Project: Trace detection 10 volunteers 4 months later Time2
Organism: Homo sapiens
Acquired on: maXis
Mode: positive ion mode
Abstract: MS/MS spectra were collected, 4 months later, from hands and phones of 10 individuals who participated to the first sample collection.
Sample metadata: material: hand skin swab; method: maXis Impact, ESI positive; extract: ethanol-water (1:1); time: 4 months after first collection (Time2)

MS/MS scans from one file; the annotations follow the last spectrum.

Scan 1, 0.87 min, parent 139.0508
[139.051 ; intensité 100 = C6H7N2O2+ (precursor) | 121.041 ; intensité 67 = C6H5N2O+ loss of H2O | 122.044 ; intensité 23 | 95.061 ; intensité 22 = C5H7N2+ loss of CO2 | 126.038 ; intensité 15 | 95.974 ; intensité 11 | 97.992 ; intensité 11 | 128.021 ; intensité 9 | 93.044 ; intensité 9 = C5H5N2+ loss of CH2O2 | 122.830 ; intensité 7 | 102.967 ; intensité 4]
Scan 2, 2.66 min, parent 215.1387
[172.134 ; intensité 100 = C9H18NO2+ loss of HNCO | 154.122 ; intensité 70 = C9H16NO+ loss of CH3NO2 | 215.140 ; intensité 25 = C10H19N2O3+ (precursor) | 137.097 ; intensité 22 = C9H13O+ loss of CH6N2O2 | 197.130 ; intensité 19 = C10H17N2O2+ loss of H2O | 155.126 ; intensité 14 | 109.101 ; intensité 13 = C8H13+ loss of C2H6N2O3 | 173.136 ; intensité 12 | 95.087 ; intensité 12 = C7H11+ loss of C3H8N2O3 | 119.088 ; intensité 9 | 136.109 ; intensité 7 | 180.109 ; intensité 6 | 157.094 ; intensité 5 | 136.128 ; intensité 5 | 192.119 ; intensité 5 | 96.092 ; intensité 5 | 203.087 ; intensité 5 | 155.099 ; intensité 4]
Scan 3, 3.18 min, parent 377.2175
[189.113 ; intensité 100 = C9H17O4+ loss of C9H16O4 | 171.103 ; intensité 79 = C9H15O3+ | 125.097 ; intensité 16 = C8H13O+ | 190.116 ; intensité 9 | 172.104 ; intensité 8 | 97.101 ; intensité 6 = C7H13+ | 135.078 ; intensité 4 | 107.086 ; intensité 4 | 153.093 ; intensité 3 | 191.114 ; intensité 3 | 221.055 ; intensité 3 | 189.080 ; intensité 3 | 143.107 ; intensité 3 | 127.038 ; intensité 3 | 375.666 ; intensité 2 | 325.080 ; intensité 2 | 179.068 ; intensité 2 | 138.104 ; intensité 2]
Scan 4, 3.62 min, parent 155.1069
[155.108 ; intensité 100 = C9H15O2+ (precursor) | 109.102 ; intensité 27 = C8H13+ loss of CH2O2 | 137.094 ; intensité 20 = C9H13O+ loss of H2O | 95.087 ; intensité 16 = C7H11+ loss of C2H4O2 | 99.081 ; intensité 11 = C6H11O+ loss of C3H4O | 85.029 ; intensité 11 = C4H5O2+ loss of C5H10 | 93.073 ; intensité 10 | 91.055 ; intensité 9 = C7H7+ loss of C2H8O2 | 119.086 ; intensité 9 = C9H11+ loss of 2 H2O | 136.995 ; intensité 7 | 110.106 ; intensité 6 | 113.064 ; intensité 6 | 96.095 ; intensité 6 | 145.054 ; intensité 6 | 107.091 ; intensité 5 | 139.135 ; intensité 5 | 127.119 ; intensité 5 | 94.068 ; intensité 5]
Scan 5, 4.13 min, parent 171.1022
[171.102 ; intensité 100 = C9H15O3+ (precursor) | 99.045 ; intensité 19 = C5H7O2+ loss of C4H8O | 107.085 ; intensité 18 = C8H11+ loss of CH2O2 + H2O | 125.098 ; intensité 15 | 101.024 ; intensité 14 = C4H5O3+ loss of C5H10 | 111.044 ; intensité 10 = C6H7O2+ loss of C3H8O | 135.081 ; intensité 9 = C9H11O+ loss of 2 H2O | 153.094 ; intensité 8 | 117.068 ; intensité 6 = C9H9+ loss of 3 H2O | 85.074 ; intensité 6 | 79.053 ; intensité 6 = C6H7+ loss of C3H8O3 | 115.041 ; intensité 6 = C5H7O3+ loss of C4H8 | 85.062 ; intensité 5 | 93.069 ; intensité 4 = C7H9+ loss of C2H6O3 | 130.012 ; intensité 4 | 107.049 ; intensité 3 = C7H7O+ loss of C2H8O2 | 93.036 ; intensité 3 | 81.032 ; intensité 3 = C5H5O+ loss of C4H10O2]
Scan 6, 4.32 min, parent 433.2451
[245.139 ; intensité 100 = C12H21O5+ loss of C9H16O4 | 227.128 ; intensité 50 = C12H19O4+ | 415.234 ; intensité 49 = C21H35O8+ loss of H2O | 125.098 ; intensité 27 = C8H13O+ | 171.104 ; intensité 19 | 397.222 ; intensité 16 = C21H33O7+ loss of 2 H2O | 416.237 ; intensité 15 | 189.114 ; intensité 13 = C9H17O4+ | 246.142 ; intensité 10 | 398.219 ; intensité 10 | 153.090 ; intensité 9 = C9H13O2+ | 228.131 ; intensité 8 | 111.079 ; intensité 8 = C7H11O+ | 135.080 ; intensité 8 = C9H11O+ | 172.106 ; intensité 7 | 229.130 ; intensité 6 | 415.290 ; intensité 6 | 418.280 ; intensité 6]
Scan 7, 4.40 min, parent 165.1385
[111.118 ; intensité 100 = C8H15+ loss of C2H2N2 | 138.127 ; intensité 78 = C9H16N+ loss of HCN | 96.081 ; intensité 51 = C6H10N+ loss of C4H7N | 112.118 ; intensité 32 | 165.135 ; intensité 28 | 84.960 ; intensité 28 | 129.063 ; intensité 26 | 95.084 ; intensité 22 = C7H11+ loss of C3H6N2 | 139.972 ; intensité 11 | 139.131 ; intensité 7]
Scan 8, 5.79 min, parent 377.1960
[297.241 ; intensité 100 = C16H34NaO3+ loss of SO3 | 298.243 ; intensité 13 | 377.198 ; intensité 8 = C16H34NaO6S+ (precursor) | 299.246 ; intensité 4 | 151.098 ; intensité 3 | 303.088 ; intensité 3 | 161.037 ; intensité 3 | 375.204 ; intensité 3 | 369.214 ; intensité 3 | 93.070 ; intensité 3 | 333.190 ; intensité 3 | 297.366 ; intensité 2 | 191.144 ; intensité 2 | 296.154 ; intensité 2 | 296.185 ; intensité 2 | 357.289 ; intensité 2 | 169.099 ; intensité 2 | 338.310 ; intensité 2]
Scan 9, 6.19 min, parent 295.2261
[277.218 ; intensité 100 = C18H29O2+ loss of H2O | 99.080 ; intensité 45 = C6H11O+ loss of C12H20O2 | 295.228 ; intensité 38 = C18H31O3+ (precursor) | 149.096 ; intensité 27 = C10H13O+ loss of C8H18O2 | 133.104 ; intensité 22 | 278.223 ; intensité 18 | 119.087 ; intensité 17 = C9H11+ loss of C9H20O3 | 221.152 ; intensité 16 = C14H21O2+ loss of C4H10O | 135.116 ; intensité 15 = C10H15+ loss of C8H16O3 | 123.119 ; intensité 14 = C9H15+ loss of C9H16O3 | 181.128 ; intensité 14 | 94.077 ; intensité 14 | 95.085 ; intensité 14 = C7H11+ | 106.073 ; intensité 14 | 105.067 ; intensité 14 | 285.174 ; intensité 14 | 259.202 ; intensité 13 | 160.984 ; intensité 13]

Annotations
1 (139.0508): Ion C6H7N2O2+, likely [M+H]+ of C6H6N2O2; structure open.
Chance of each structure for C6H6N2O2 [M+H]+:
  Nicoxamat, O=C(NO)c1cccnc1 (0.35)
  2-aminonicotinic acid, Nc1ncccc1C(=O)O (0.13)
  4-aminonicotinic acid, Nc1ccncc1C(=O)O (0.07)
  not listed (0.45)
2 (215.1387): Ion C10H19N2O3+, likely [M+H]+ of C10H18N2O3; structure open.
Chance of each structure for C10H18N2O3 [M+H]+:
  Dethiobiotin, CC1NC(=O)NC1CCCCCC(=O)O (0.37)
  2-[1-[(carbamoylamino)methyl]cyclohexyl]acetic acid, NC(=O)NCC1(CC(=O)O)CCCCC1 (0.16)
  not listed (0.47)
3 (377.2175): Composition C18H33O8+; not identified further. Likely class: Fatty Acyls.
4 (155.1069): Composition C9H15O2+; not identified further.
Chance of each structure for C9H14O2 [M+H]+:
  Octahydrocoumarin, trans-(-)-, O=C1CCC2CCCCC2O1 (0.11)
  5-(3-methylbut-2-enyl)oxolan-2-one, CC(C)=CCC1CCC(=O)O1 (0.05)
  6-but-3-enyloxan-2-one, C=CCCC1CCCC(=O)O1 (0.05)
  not listed (0.79)
5 (171.1022): Ion C9H15O3+, likely [M+H]+ of C9H14O3; structure open.
6 (433.2451): Tentative composition C21H37O9+.
7 (165.1385): Ion C10H17N2+, likely [M+H]+ of C10H16N2; structure open.
Chance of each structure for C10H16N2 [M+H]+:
  2,5-diisocyano-2,5-dimethylhexane, [C-]#[N+]C(C)(C)CCC(C)(C)[N+]#[C-] (0.09)
  1,8-diisocyanooctane, [C-]#[N+]CCCCCCCC[N+]#[C-] (0.04)
  not listed (0.87)
8 (377.1960): Ion C16H34NaO6S+, likely [M+Na]+ of C16H34O6S; structure open.
Chance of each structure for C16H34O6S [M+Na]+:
  2-(2-dodecoxyethoxy)ethyl hydrogen sulfate, CCCCCCCCCCCCOCCOCCOS(=O)(=O)O (0.46)
  not listed (0.54)
9 (295.2261): Composition C18H31O3+; not identified further.
